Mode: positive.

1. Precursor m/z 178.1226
abundant, 20-100%: 119.0493 [C8H7O+ (C3H9N lost)] 178.1227 [precursor] | less abundant, 5-20%: 58.0656 [C3H8N+] 73.0287 91.0543 [C7H7+ (C4H9NO lost)] 105.0336 [C7H5O+ (C4H11N lost)] 121.0649 [C8H9O+ (C3H7N lost)] 128.9508 133.1011 [C10H13+ (CH3NO lost)] 147.0442 160.0757 161.0960 [C11H13O+ (NH3 lost)] | low abundance, 0-5%: 55.0185 [C3H3O+] 56.9653 71.0494 [C4H7O+] 81.0701 [C6H9+ (C5H7NO lost)] 93.0700 [C7H9+ (C4H7NO lost)] 95.0494 [C6H7O+ (C5H9N lost)] 95.0856 [C7H11+ (C4H5NO lost)] 105.0700 [C8H9+ (C3H7NO lost)] 107.0493 [C7H7O+ (C4H9N lost)] 109.0648 [C7H9O+ (C4H7N lost)] 109.1012 [C8H13+ (C3H3NO lost)] 119.0856 [C9H11+ (C2H5NO lost)] 120.0527 135.0804 [C9H11O+ (C2H5N lost)] 135.9456 137.0607 137.0961 [C9H13O+ (C2H3N lost)] 146.9615 151.1120 [C10H15O+ (HCN lost)] 155.9751 161.0599
Annotation: The ion is C11H16NO+. (p = 1.00). Retention 97 s.
Ranked candidates for C11H16NO [M]+: (2-formylphenyl)methyl-trimethylazanium, C[N+](C)(C)Cc1ccccc1C=O (0.16); trimethyl(phenacyl)azanium, C[N+](C)(C)CC(=O)c1ccccc1 (0.09); (3-formylphenyl)methyl-trimethylazanium, C[N+](C)(C)Cc1cccc(C=O)c1 (0.06); something else (0.69)

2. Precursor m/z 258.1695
abundant, 20-100%: 102.0914 123.1169 [C9H15+] 217.0387 | less abundant, 5-20%: 62.0605 81.0701 [C6H9+] 93.0700 [C7H9+] 95.0491 [C6H7O+] 95.0858 [C7H11+] 97.0649 [C6H9O+] 99.0441 [C5H7O2+] 103.0947 109.0650 [C7H9O+] 111.0804 [C7H11O+] 121.0648 [C8H9O+] 123.0804 [C8H11O+] 129.0546 [C6H9O3+] 135.0806 [C9H11O+] 139.0754 [C8H11O2+] 167.0702 177.0916 [C11H13O2+ (C2H11NO2 lost)] 181.0863 [C10H13O3+ (C3H11NO lost)] 183.0992 195.1015 [C11H15O3+ (C2H9NO lost)] 199.0275 223.0973 235.0490 241.0386 241.1072 | low abundance, 0-5%: 153.0911 [C9H13O2+] 165.0910 [C10H13O2+ (C3H11NO2 lost)] 205.0858 205.1224 [C13H17O2+ (2 H2O + NH3 lost)]
Annotation: The ion is C13H24NO4+. (p = 0.91). Retention 98 s.

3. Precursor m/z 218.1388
abundant, 20-100%: 99.0441 [C5H7O2+] 165.0911 [C10H13O2+ (2 H2O + NH3 lost)] 183.1017 [C10H15O3+ (H2O + NH3 lost)] | less abundant, 5-20%: 123.0805 [C8H11O+ (C2H9NO3 lost)] 127.0754 [C7H11O2+ (C3H9NO2 lost)] 137.0961 [C9H13O+ (CH7NO3 lost)] 155.1068 [C9H15O2+ (CH5NO2 lost)] 184.1050 | low abundance, 0-5%: 141.0910 [C8H13O2+ (C2H7NO2 lost)]
Annotation: C10H20NO4+; most likely C10H16O4 as [M+NH4]+. No structure assigned. (p = 0.99). Retention 98 s.
Ranked candidates for C10H16O4 [M+NH4]+: 6,9-dioxo-decanoic acid, CC(=O)CCC(=O)CCCCC(=O)O (0.18); something else (0.82)

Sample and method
Organism or sample type: Homo sapiens
Acquired on: Q Exactive
Sample: time: day 0; method: C18 reverse phase, positive ESI, Q Exactive; material: arm skin swab; extract: ethanol-water (9:1)
Repository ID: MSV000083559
